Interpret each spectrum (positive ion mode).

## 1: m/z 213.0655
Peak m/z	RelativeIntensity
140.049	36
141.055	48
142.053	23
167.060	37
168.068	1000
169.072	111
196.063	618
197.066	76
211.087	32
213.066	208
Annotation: The ion is C12H9N2O2+. Class: Diazanaphthalenes. Observed at 426 s.

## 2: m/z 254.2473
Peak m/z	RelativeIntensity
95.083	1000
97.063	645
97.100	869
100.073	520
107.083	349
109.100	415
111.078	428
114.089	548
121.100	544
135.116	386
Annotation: The ion is C16H32NO+. Observed at 675 s.
Fragment ions: 95.083 C7H11+ | 97.063 C6H9O+ | 97.100 C7H13+ | 100.073 C5H10NO+ | 107.083 C8H11+ | 109.100 C8H13+ | 111.078 C7H11O+ | 114.089 C6H12NO+ | 121.100 C9H13+ | 135.116 C10H15+

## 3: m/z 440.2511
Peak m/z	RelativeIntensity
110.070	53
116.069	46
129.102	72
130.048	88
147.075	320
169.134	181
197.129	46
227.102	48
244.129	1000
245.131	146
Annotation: Likely formula C20H33N5O6 ([M+H]+, ion C20H34N5O6+). Class: Polypeptides. Observed at 269 s.
Fragment ions: 110.070 C5H8N3+ | 116.069 C5H10NO2+ | 129.102 C6H13N2O+ | 130.048 C5H8NO3+ | 147.075 C5H11N2O3+ | 169.134 C9H17N2O+ | 197.129 C15H17+
Possible structures for C20H33N5O6 [M+H]+ (probability): CC(C)C(NC(=O)C1CCCN1)C(=O)N1CCCC1C(=O)NC(CCC(N)=O)C(=O)O (in silico): 0.21 | something else: 0.79

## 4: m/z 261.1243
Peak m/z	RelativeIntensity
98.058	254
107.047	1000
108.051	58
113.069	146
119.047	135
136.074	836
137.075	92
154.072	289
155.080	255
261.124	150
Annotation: Level 3: C14H16N2O3 | [M+H]+ | cyclo(tyrosyl-prolyl) or isomer | O=C1NC(Cc2ccc(O)cc2)C(=O)N2CCCC12. (Organic acids and derivatives / Carboxylic acids and derivatives). Observed at 106 s.
Fragment ions: 98.058 C5H8NO+ | 107.047 C7H7O+ | 113.069 C5H9N2O+ | 119.047 C8H7O+ | 136.074 C8H10NO+ | 155.080 C7H11N2O2+

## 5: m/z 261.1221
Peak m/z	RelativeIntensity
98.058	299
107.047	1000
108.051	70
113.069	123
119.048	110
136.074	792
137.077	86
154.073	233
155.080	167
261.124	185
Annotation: cyclo(tyrosyl-prolyl), C14H16N2O3, [M+H]+, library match (level 2). SMILES O=C1NC(Cc2ccc(O)cc2)C(=O)N2CCCC12. Belongs to Organic acids and derivatives > Carboxylic acids and derivatives. Observed at 141 s.
Fragment ions: 98.058 C5H8NO+ | 107.047 C7H7O+ hydroxybenzyl | 113.069 C5H9N2O+ | 119.048 C8H7O+ | 136.074 C8H10NO+ tyrosine immonium | 155.080 C7H11N2O2+ from *C1NC(=O)C2CCCN2C1=O | 261.124 precursor

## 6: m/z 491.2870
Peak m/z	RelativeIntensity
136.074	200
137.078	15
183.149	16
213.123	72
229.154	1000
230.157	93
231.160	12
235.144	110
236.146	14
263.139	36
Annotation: The ion is C25H39N4O6+. Class: Carboxylic acids and derivatives. Observed at 284 s.
Fragment ions: 136.074 C8H10NO+

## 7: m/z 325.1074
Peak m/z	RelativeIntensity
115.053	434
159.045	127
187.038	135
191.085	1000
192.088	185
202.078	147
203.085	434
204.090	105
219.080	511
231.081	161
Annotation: Likely formula C19H16O5 ([M+H]+, ion C19H17O5+). Observed at 529 s.
Fragment ions: 115.053 C9H7+ | 187.038 C11H7O3+ | 191.085 C15H11+ | 203.085 C16H11+ | 219.080 C16H11O+
Possible structures for C19H16O5 [M+H]+ (probability): Flavipesin B, COC(=O)C1(Cc2ccccc2)OC(=O)C(O)=C1c1ccccc1: 0.45 | something else: 0.55

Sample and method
Organism: Xenorhabdus
Mass spectrometer: impact
Preparation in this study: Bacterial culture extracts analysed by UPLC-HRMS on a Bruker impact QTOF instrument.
Study: Xenorhabdus Photorhabdus GoetheUni
